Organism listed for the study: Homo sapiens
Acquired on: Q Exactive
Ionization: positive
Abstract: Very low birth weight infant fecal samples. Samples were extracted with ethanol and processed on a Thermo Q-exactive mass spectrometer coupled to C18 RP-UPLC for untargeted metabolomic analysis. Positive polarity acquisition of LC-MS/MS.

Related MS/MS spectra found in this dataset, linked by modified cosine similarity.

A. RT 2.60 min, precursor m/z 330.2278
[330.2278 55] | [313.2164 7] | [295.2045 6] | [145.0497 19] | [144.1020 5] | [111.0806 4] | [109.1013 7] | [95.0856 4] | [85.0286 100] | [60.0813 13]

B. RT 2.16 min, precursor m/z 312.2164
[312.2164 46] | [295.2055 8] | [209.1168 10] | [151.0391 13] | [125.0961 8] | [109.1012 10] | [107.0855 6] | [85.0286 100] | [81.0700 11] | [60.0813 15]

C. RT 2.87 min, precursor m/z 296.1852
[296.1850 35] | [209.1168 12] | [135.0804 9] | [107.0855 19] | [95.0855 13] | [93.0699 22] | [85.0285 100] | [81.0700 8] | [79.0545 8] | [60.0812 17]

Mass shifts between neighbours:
B - C: 16.0312 (+CH4)
A - B: 18.0114 (+H2O)

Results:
B: Fragments are those of a acylcarnitine. Mass fits CAR 10:2, C17H29NO4, as [M+H]+.
C: Composition C16H26NO4+; not identified further.
A: Fragments: 145.0497 C6H9O4+, 85.0286 C4H5O2+. acylcarnitine; CAR 10:1;O; C17H31NO5; [M+H]+.
